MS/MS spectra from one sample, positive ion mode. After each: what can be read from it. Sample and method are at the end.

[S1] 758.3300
86.0967:999[C5H12N+] 120.0811:530[C8H10N+] 72.0812:427[C4H10N+] 84.0447:315[C4H6NO+] 136.0759:315[C8H10NO+] 70.0655:252[C4H8N+] 101.0710:105[C4H9N2O+] 129.1022:102[C6H13N2O+] 104.0531:102[C4H10NS+] 104.1073:101[C5H14NO+] 56.0500:100[C3H6N+] 84.0811:90[C5H10N+] 110.0716:80[C5H8N3+] 102.0554:66[C4H8NO2+]
Identity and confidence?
Level 4: C40H45F2N7O4S | [M+H]+. Observed at 366 s.

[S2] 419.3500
123.0444:999[C7H7O2+] 163.0760:381[C10H11O2+] 149.0601:263[C9H9O2+] 155.0108:234 137.0598:211[C8H9O2+] 69.0702:81[C5H9+] 401.3408:79[C27H45O2+ (loss of H2O)] 95.0858:76[C7H11+] 83.0859:70[C6H11+] 124.0479:53 315.7897:51 109.1006:50[C8H13+] 97.1014:48[C7H13+] 169.0261:47
Which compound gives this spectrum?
The ion is C27H47O3+. Observed at 423 s.
Chance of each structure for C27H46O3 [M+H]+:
- 5% 1-(3,5-dihydroxyphenyl)henicosan-2-one, CCCCCCCCCCCCCCCCCCCC(=O)Cc1cc(O)cc(O)c1
- 3% 2-(21-hydroxyhenicos-1-enyl)benzene-1,3-diol, OCCCCCCCCCCCCCCCCCCCC=Cc1c(O)cccc1O
- 3% OCCCCCCC=CCCCCCCCCCCCCCc1cc(O)cc(O)c1 (in silico)
- 89% other

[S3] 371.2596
353.2486:999[C24H33O2+ (loss of H2O)] 371.2606:653[precursor] 335.2388:189[C24H31O+ (loss of 2 H2O)] 95.0855:156[C7H11+] 157.1016:156[C12H13+] 145.1013:149[C11H13+] 159.1174:119[C12H15+] 211.1493:112[C16H19+ (loss of C8H16O3)] 81.0702:112[C6H9+] 107.0859:105[C8H11+] 86.0968:94 93.0701:92[C7H9+] 225.1646:90[C17H21+ (loss of C7H14O3)] 317.2277:89[C24H29+ (loss of 3 H2O)]
Identity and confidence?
Level 3: related to the [M+H-2H2O]+ ion of Muricholic acid, CC(CCC(=O)O)C1CCC2C3C(O)C(O)C4CC(O)CCC4(C)C3CCC12C, with -H2 (-2.0157 Da). Ion formula C24H35O3+. Treat the relationship as a lead only. Observed at 236 s.

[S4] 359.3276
324.2904:999[C20H38NO2+ (loss of H2O + NH3)] 341.3170:932[C20H41N2O2+ (loss of H2O)] 359.3270:605[precursor] 72.0812:553[C4H10N+] 81.0702:106[C6H9+] 95.0855:104[C7H11+] 325.2932:87 109.1014:52[C8H13+] 123.1172:45[C9H15+] 306.2794:41[C20H36NO+ (loss of 2 H2O + NH3)] 83.0858:41[C6H11+] 111.1168:37 67.0547:30 342.3206:30
What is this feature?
C20H43N2O3+; most likely C20H42N2O3 as [M+H]+. No structure assigned. Observed at 281 s.
Chance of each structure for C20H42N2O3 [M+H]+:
- 9% NCCCCNC(=O)CCCCCCCCC(O)CCCCCCO (in silico)
- 7% NCCCCNC(=O)CCCCCCCC(O)CCCCCCCO (in silico)
- 84% other

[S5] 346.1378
86.0967:999[C5H12N+] 346.1394:890[precursor] 199.0696:877[C6H12N2NaO4+ (loss of C9H9NO)] 84.0810:826[C5H10N+] 72.0811:729[C4H10N+] 147.1133:598[C6H15N2O2+ (loss of C9H6NNaO3)] 130.0866:544[C6H12NO2+] 70.0657:533[C4H8N+] 129.1024:365[C6H13N2O+] 136.0762:353[C8H10NO+] 84.0447:340[C4H6NO+] 173.1287:234[C8H17N2O2+ (loss of C7H4NNaO3)] 110.0723:200[C5H8N3+] 175.1191:139
Identity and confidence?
C15H21N3NaO5+; most likely C15H21N3O5 as [M+Na]+. No structure assigned. Observed at 65 s.
Chance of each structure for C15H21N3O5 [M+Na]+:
- 13% Ser-Ala-Phe, CC(NC(=O)C(N)CO)C(=O)NC(Cc1ccccc1)C(=O)O
- 5% Ala-Ser-Phe, CC(N)C(=O)NC(CO)C(=O)NC(Cc1ccccc1)C(=O)O
- 82% other

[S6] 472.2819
72.0812:999[C4H10N+] 206.1180:867[C12H16NO2+] 236.1285:838[C13H18NO3+] 472.2813:743[precursor] 86.0967:405[C5H12N+] 137.0599:223[C8H9O2+] 70.0655:191[C4H8N+] 235.1445:171[C13H19N2O2+] 205.1339:144[C12H17N2O+] 107.0493:119[C7H7O+] 84.0810:102[C5H10N+] 129.1024:100[C6H13N2O+] 455.2547:91[C26H35N2O5+ (loss of NH3)] 179.0707:84[C10H11O3+]
Identity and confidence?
C26H38N3O5+; most likely C26H37N3O5 as [M+H]+. No structure assigned. Observed at 168 s.
Chance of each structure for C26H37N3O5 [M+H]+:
- 12% COc1cc(CCC(=O)NCCCN(CCCCN)C(=O)CCc2ccc(O)cc2)ccc1O (in silico)
- 5% COc1cc(CCC(=O)N(CCCCN)CCCNC(=O)CCc2ccc(O)cc2)ccc1O (in silico)
- 83% other

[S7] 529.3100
70.0656:999[C4H8N+] 529.3110:843[precursor] 175.1194:433[C6H15N4O2+] 86.0968:337[C5H12N+] 401.2148:311[C16H29N6O6+ (loss of C6H12N2O)] 129.1023:308[C6H13N2O+] 110.0714:255[C5H8N3+] 72.0811:161[C4H10N+] 84.0810:155[C5H10N+] 113.0712:130[C5H9N2O+] 116.0713:126[C5H10NO2+] 101.0714:115[C4H9N2O+] 199.1079:106[C9H15N2O3+] 227.1038:88
What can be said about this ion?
C22H41N8O7+; most likely C22H40N8O7 as [M+H]+. No structure assigned. Observed at 115 s.
Chance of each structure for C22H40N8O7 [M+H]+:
- 7% N=C(N)NCCCC(NC(=O)C(CCC(=O)O)NC(=O)C1CCCN1)C(=O)NC(CCCCN)C(=O)O (in silico)
- 3% N=C(N)NCCCC(N)C(=O)N1CCCC1C(=O)NC(CCC(=O)O)C(=O)NC(CCCCN)C(=O)O (in silico)
- 3% N=C(N)NCCCC(NC(=O)C(CCC(=O)O)NC(=O)C1CCCN1C(=O)C(N)CCCCN)C(=O)O (in silico)
- 87% other

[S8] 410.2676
238.2534:999[C16H32N+ (loss of C3H9O6P)] 256.2638:439[C16H34NO+ (loss of C3H7O5P)] 392.2570:159[C19H39NO5P+ (loss of H2O)] 410.2672:156[precursor] 84.0810:136[C5H10N+] 239.2566:62 336.2299:59[C16H35NO4P+ (loss of C3H6O2)] 155.0107:51[C3H8O5P+] 244.2144:47 69.0703:44[C5H9+] 81.0701:31[C6H9+] 58.0657:31 83.0856:31[C6H11+] 335.1460:30
Best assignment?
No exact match. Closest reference: LPE O-16:1 ([M+H]+ 438.2979), shifted by -28.0313 (-C2H4). Formula C19H40NO6P, [M+H]+. Likely change: C2H4 fewer (chain two carbons shorter). The formula is firmer than the structure. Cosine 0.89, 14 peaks. Observed at 346 s.

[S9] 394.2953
182.0816:999[C9H12NO3+] 376.2856:270[C23H38NO3+ (loss of H2O)] 394.2962:253[precursor] 358.2750:195[C23H36NO2+ (loss of 2 H2O)] 164.0711:121[C9H10NO2+] 110.0602:81[C6H8NO+] 176.0714:77[C10H10NO2+] 183.0850:64 136.0759:61[C8H10NO+] 176.1079:48[C11H14NO+] 166.0866:45[C9H12NO2+] 69.0704:43[C5H9+] 95.0859:40[C7H11+] 348.2898:38
Which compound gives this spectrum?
The ion is C23H40NO4+. Observed at 392 s.

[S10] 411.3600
84.0811:999[C5H10N+] 129.1024:682[C6H13N2O+] 411.3615:675[precursor] 130.0867:459[C6H12NO2+] 147.1135:106[C6H15N2O2+] 145.1013:89 81.0703:81[C6H9+] 93.0705:73[C7H9+] 67.0546:63[C5H7+] 337.2563:59 95.0855:59[C7H11+] 166.8291:58 159.1181:57 152.8228:54
Annotation?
FA 18:1 amide of lysine, C24H46N2O3, [M+H]+ (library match). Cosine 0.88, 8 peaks. Observed at 364 s.

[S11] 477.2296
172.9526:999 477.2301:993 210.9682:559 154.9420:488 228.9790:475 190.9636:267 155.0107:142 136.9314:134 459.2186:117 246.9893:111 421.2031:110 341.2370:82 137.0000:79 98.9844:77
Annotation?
No confident match or formula. Observed at 409 s.

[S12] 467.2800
155.0106:999[C3H8O5P+] 98.9844:634[H4O4P+] 173.0219:275[C3H10O6P+] 81.0701:78[C6H9+] 229.0477:75[C6H14O7P+] 95.0855:63[C7H11+] 104.1069:58 69.0705:51[C5H9+] 67.0547:43[C5H7+] 83.0859:40[C6H11+] 109.1010:39 135.1167:37 167.0685:34 174.1597:32
Annotation?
The ion is C22H44O8P+. Observed at 379 s.

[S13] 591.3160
70.0656:999[C4H8N+] 86.0967:586[C5H12N+] 227.1028:371[C10H15N2O4+] 120.0810:360[C8H10N+] 199.1081:316[C9H15N2O3+] 72.0811:299[C4H10N+] 129.1024:295[C6H13N2O+] 84.0810:286[C5H10N+] 110.0715:256[C5H8N3+] 101.0712:247[C4H9N2O+] 147.1130:210[C6H15N2O2+] 84.0445:198[C4H6NO+] 365.2190:184 591.3126:166[precursor]
What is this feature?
C28H43N6O8+; most likely C28H42N6O8 as [M+H]+. No structure assigned. Observed at 148 s.
Chance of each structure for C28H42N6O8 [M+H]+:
- 22% CC(NC(=O)C(Cc1ccccc1)NC(=O)C(CCC(=O)O)NC(=O)C1CCCN1)C(=O)NC(CCCCN)C(=O)O (in silico)
- 78% other

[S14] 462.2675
126.0222:999[C2H8NO3S+] 337.2530:558[C24H33O+ (loss of C2H7NO3S)] 462.2677:516[precursor] 319.2423:400[C24H31+ (loss of C2H9NO4S)] 209.1328:283[C16H17+] 159.1171:267[C12H15+] 208.0643:251[C7H14NO4S+] 199.1485:227[C15H19+] 227.1439:219[C16H19O+] 161.1326:201[C12H17+] 213.1640:172[C16H21+] 185.1328:157[C14H17+] 86.0966:140 227.1794:127[C17H23+]
What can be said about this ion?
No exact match. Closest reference: Taurodeoxycholic acid, CC(CCC(=O)NCCS(=O)(=O)O)C1CCC2C3CCC4CC(O)CCC4(C)C3CC(O)C12C ([M+H-2H2O]+ 464.2829), shifted by -2.0157 (-H2). Ion formula C26H40NO4S+. Treat the relationship as a lead only. Observed at 227 s.

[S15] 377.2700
163.0758:999[C10H11O2+] 123.0443:958[C7H7O2+] 359.2588:788[C23H35O3+ (loss of H2O)] 149.0600:508[C9H9O2+] 337.2061:116 95.0859:93[C7H11+] 69.0704:83[C5H9+] 81.0702:82[C6H9+] 83.0859:75[C6H11+] 121.1013:67[C9H13+] 177.0907:67[C11H13O2+] 135.1171:59[C10H15+] 106.0336:59 341.2487:54[C23H33O2+ (loss of 2 H2O)]
Identity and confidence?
The ion is C23H37O4+. Observed at 395 s.

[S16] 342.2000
72.0811:999[C4H10N+] 118.0865:874[C5H12NO2+] 86.0967:775[C5H12N+] 197.1290:657[C10H17N2O2+ (loss of C4H12NNaO3)] 70.0656:242[C4H8N+] 129.1025:239[C6H13N2O+] 84.0447:224[C4H6NO+] 84.0811:182[C5H10N+] 110.0715:161[C5H8N3+] 129.0663:84[C5H9N2O2+] 156.0773:81[C6H10N3O2+ (loss of C8H19NaO3)] 182.1294:62[C9H16N3O+ (loss of C5H13NaO4)] 130.0865:55[C6H12NO2+] 55.0550:54[C4H7+]
What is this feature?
The ion is C14H29N3NaO5+. Another ion of the same compound would help confirm this. Observed at 109 s.

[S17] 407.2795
353.2480:999[C24H33O2+ (loss of 3 H2O)] 95.0855:452[C7H11+] 371.2594:445[C24H35O3+ (loss of 2 H2O)] 335.2390:440[C24H31O+ (loss of H8O4)] 157.1018:390[C12H13+] 107.0857:191[C8H11+] 147.1168:169[C11H15+] 81.0701:168[C6H9+] 159.1166:162[C12H15+] 93.0701:150[C7H9+] 197.1322:144[C15H17+] 149.1332:128[C11H17+] 197.2351:116 73.9973:114
Which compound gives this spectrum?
C24H39O5+; most likely C24H38O5 as [M+H]+. No structure assigned. Likely class: Steroids and steroid derivatives. Observed at 293 s.

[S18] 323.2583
323.2587:999[precursor] 305.2492:204[C20H33O2+ (loss of H2O)] 95.0857:120[C7H11+] 81.0702:95[C6H9+] 179.1433:95[C12H19O+ (loss of C8H16O2)] 109.1016:93[C8H13+] 69.0702:78[C5H9+] 93.0701:75[C7H9+] 151.1125:72[C10H15O+ (loss of C10H20O2)] 121.1013:68[C9H13+] 149.1330:40[C11H17+ (loss of C9H18O3)] 83.0858:39[C6H11+] 123.0803:36[C8H11O+] 107.0855:36[C8H11+]
Which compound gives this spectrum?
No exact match. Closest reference: FA 18:1;O2 ([M+H-H2O]+ 297.2424), shifted by +26.0157 (+C2H2). That gives C20H35O3+. The link is tentative. Observed at 478 s.

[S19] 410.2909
198.0765:999[C9H12NO4+] 392.2806:760[C23H38NO4+ (loss of H2O)] 180.0660:507[C9H10NO3+] 374.2698:472[C23H36NO3+ (loss of 2 H2O)] 410.2909:381[precursor] 110.0603:307[C6H8NO+] 304.2638:282[C20H34NO+ (loss of C3H6O4)] 322.2744:264[C20H36NO2+ (loss of C3H4O3)] 81.0702:221[C6H9+] 95.0859:212[C7H11+] 154.0502:196[C7H8NO3+] 69.0703:139[C5H9+] 67.0548:125[C5H7+] 109.1014:105[C8H13+]
Identity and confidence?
The ion is C23H40NO5+. Observed at 382 s.

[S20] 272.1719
175.1193:999[C6H15N4O2+ (loss of C5H7NO)] 272.1709:916[precursor] 70.0655:712[C4H8N+] 120.0808:367[C8H10N+ (loss of C3H12N4O3)] 86.0968:334[C5H12N+ (loss of C6H10N4O3)] 84.0809:240[C5H10N+ (loss of C6H12N4O3)] 72.0811:92[C4H10N+] 60.0562:90 116.0708:83[C5H10NO2+ (loss of C6H12N4O)] 112.0871:78[C5H10N3+ (loss of C6H12N2O3)] 140.0819:70[C6H10N3O+ (loss of C5H12N2O2)] 158.0927:70[C6H12N3O2+ (loss of C5H10N2O)] 255.1453:65[C11H19N4O3+ (loss of NH3)] 110.0715:51[C5H8N3+ (loss of C6H14N2O3)]
What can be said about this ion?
Level 3: related to the [M+H]+ ion of isoleucylarginine, CCC(C)C(N)C(=O)NC(CCCN=C(N)N)C(=O)O, with -CH4 (-16.0313 Da). Formula C11H21N5O3, [M+H]+. The link is tentative. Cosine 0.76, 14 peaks. Observed at 111 s.

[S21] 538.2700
86.0966:999[C5H12N+] 70.0655:592[C4H8N+] 104.0530:425[C4H10NS+] 72.0812:403[C4H10N+] 120.0809:348[C8H10N+] 84.0810:224[C5H10N+] 214.1554:223[C10H20N3O2+] 196.1449:220[C10H18N3O+] 84.0446:186[C4H6NO+] 110.0716:184[C5H8N3+] 197.1288:176[C10H17N2O2+] 136.0759:175[C8H10NO+] 129.1022:154[C6H13N2O+] 56.0501:152[C3H6N+]
Identity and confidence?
C25H40N5O6S+; most likely C25H39N5O6S as [M+H]+. No structure assigned. Observed at 194 s.
Chance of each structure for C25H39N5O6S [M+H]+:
- 11% CCC(C)C(NC(=O)C(N)CCC(N)=O)C(=O)NC(CCSC)C(=O)NC(Cc1ccccc1)C(=O)O (in silico)
- 89% other

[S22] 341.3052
341.3097:999[precursor] 57.0705:740[C4H9+] 71.0859:591[C5H11+] 95.0857:422[C7H11+] 85.1014:388[C6H13+] 323.2737:322 81.0702:302[C6H9+] 109.1014:283[C8H13+] 57.0340:206[C3H5O+] 97.1014:202[C7H13+] 83.0858:180[C6H11+] 69.0703:150[C5H9+] 67.0546:127[C5H7+] 123.1171:96[C9H15+]
Best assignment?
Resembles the [M+H-H2O]+ spectrum of MG 22:0 (m/z 397.3676); the precursor differs by -C4H8. That gives C21H41O3+. The formula is firmer than the structure. Observed at 402 s.

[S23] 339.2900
339.2900:999[precursor] 69.0704:468[C5H9+] 321.2108:378 95.0858:378[C7H11+] 81.0702:346[C6H9+] 83.0858:339[C6H11+] 97.1014:272[C7H13+] 55.0549:253[C4H7+] 109.1014:200[C8H13+] 67.0547:182[C5H7+] 57.0704:161[C4H9+] 135.1171:128[C10H15+] 57.0342:125[C3H5O+] 121.1014:124[C9H13+]
What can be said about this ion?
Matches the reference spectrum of MG 18:1: C21H40O4, ion [M+H-H2O]+. Observed at 416 s.

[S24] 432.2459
86.0967:999[C5H12N+] 196.1451:430[C10H18N3O+] 84.0810:401[C5H10N+] 129.1026:400[C6H13N2O+] 72.0812:390[C4H10N+] 173.0925:370[C7H13N2O3+] 197.1290:338[C10H17N2O2+] 110.0716:307[C5H8N3+] 70.0655:300[C4H8N+] 84.0447:284[C4H6NO+] 214.1553:274[C10H20N3O2+] 147.1132:260[C6H15N2O2+] 120.0659:223 224.1406:223[C11H18N3O2+]
Which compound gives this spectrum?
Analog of glutaminylleucyllysine (CC(C)CC(NC(=O)C(N)CCC(N)=O)C(=O)NC(CCCCN)C(=O)O); mass difference +43.9898, +CO2. So [M+H]+ of C18H33N5O7. The formula is firmer than the structure. Observed at 33 s.

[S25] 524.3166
70.0656:999[C4H8N+] 81.0700:318[C6H9+] 184.0738:294[C9H12O4+•] 185.0923:268[C8H13N2O3+] 157.0977:247[C7H13N2O2+] 320.1283:219[C12H22N3O5S+] 104.1071:179[C5H14NO+] 223.0759:152 136.0433:52[C4H10NO2S+] 351.2884:46 84.0811:44[C5H10N+] 363.2950:44 227.8466:44 69.0701:44[C5H9+]
Best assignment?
C27H46N3O5S+; most likely C27H45N3O5S as [M+H]+. No structure assigned. Observed at 334 s.

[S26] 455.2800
155.0107:999[C3H8O5P+] 98.9843:490[H4O4P+] 313.2747:166[C19H37O3+ (loss of C2H7O5P)] 173.0217:75[C3H10O6P+] 229.0480:74[C6H14O7P+] 83.0857:71[C6H11+] 69.0703:59[C5H9+] 104.1075:57 184.0735:52 414.7238:46 95.0851:45[C7H11+] 438.3786:43 57.0339:40[C3H5O+] 151.9310:40
Best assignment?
C21H44O8P+; most likely C21H43O8P as [M+H]+. No structure assigned. Observed at 390 s.

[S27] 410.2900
182.0815:999[C9H12NO3+] 392.2802:391[C23H38NO4+ (loss of H2O)] 374.2712:297[C23H36NO3+ (loss of 2 H2O)] 410.2914:267[precursor] 356.2604:231[C23H34NO2+ (loss of 3 H2O)] 164.0712:195[C9H10NO2+] 81.0702:95[C6H9+] 154.0503:94[C7H8NO3+] 110.0603:89[C6H8NO+] 159.1172:78[C12H15+] 184.0603:69[C8H10NO4+] 190.1229:64[C12H16NO+] 183.0852:55 69.0705:53[C5H9+]
Annotation?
The ion is C23H40NO5+. Observed at 290 s.

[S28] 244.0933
70.0655:999[C4H8N+ (loss of C5H6N2O5)] 102.0551:825[C4H8NO2+ (loss of C5H6N2O3)] 86.0966:659[C5H12N+ (loss of C4H2N2O5)] 84.0810:599[C5H10N+ (loss of C4H4N2O5)] 84.0446:477[C4H6NO+ (loss of C5H8N2O4)] 87.0555:413[C3H7N2O+ (loss of C6H7NO4)] 129.1025:357[C6H13N2O+ (loss of C3HNO4)] 147.1129:300 72.0811:275[C4H10N+ (loss of C5H4N2O5)] 130.0860:231[C6H12NO2+ (loss of C3H2N2O3)] 157.0613:215[C6H9N2O3+ (loss of C3H5NO2)] 171.0767:207[C7H11N2O3+ (loss of C2H3NO2)] 181.0612:138[C8H9N2O3+ (loss of CH5NO2)] 185.0562:136[C7H9N2O4+ (loss of C2H5NO)]
What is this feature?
The ion is C9H14N3O5+. Likely class: Carboxylic acids and derivatives. Observed at 48 s.

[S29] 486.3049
70.0656:999[C4H8N+] 86.0967:952[C5H12N+] 486.3033:670[precursor] 72.0812:574[C4H10N+] 84.0810:348[C5H10N+] 129.1025:311[C6H13N2O+] 175.1193:243[C6H15N4O2+] 255.1448:224[C11H19N4O3+] 136.0761:200[C8H10NO+] 110.0715:181[C5H8N3+] 84.0447:166[C4H6NO+] 102.0552:164[C4H8NO2+] 468.2929:149[C21H38N7O5+ (loss of H2O)] 147.1132:138[C6H15N2O2+]
Which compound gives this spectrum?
C21H40N7O6+; most likely C21H39N7O6 as [M+H]+. No structure assigned. Observed at 137 s.

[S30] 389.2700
389.2701:999[precursor] 371.2599:534[C24H35O3+ (loss of H2O)] 353.2495:356[C24H33O2+ (loss of 2 H2O)] 335.2365:283[C24H31O+ (loss of 3 H2O)] 95.0858:232[C7H11+] 175.1123:207[C12H15O+] 81.0703:121[C6H9+] 157.1017:118[C12H13+] 159.1178:104[C12H15+] 213.1644:103[C16H21+ (loss of C8H16O4)] 145.1015:93[C11H13+] 147.1169:90[C11H15+] 107.0860:89[C8H11+] 177.1285:89[C12H17O+]
Best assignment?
[M+H]+ of C24H36O4; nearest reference CC(CCC(=O)O)C1CCC2C3C(=O)CC4CC(=O)CCC4(C)C3CCC12C, or a close isomer. The isomer CC(CCC(=O)O)C1CCC2C3CC(=O)C4CC(=O)CCC4(C)C3CCC12C fits about as well. Observed at 291 s.

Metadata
Organism: Mus musculus
Acquired on: Q Exactive
Extract: methanol-water (1:1)
Material: caecum
Method: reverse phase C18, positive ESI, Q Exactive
Project: ABX 3D Mouse Plates 1-16
Keywords: 3DMouse
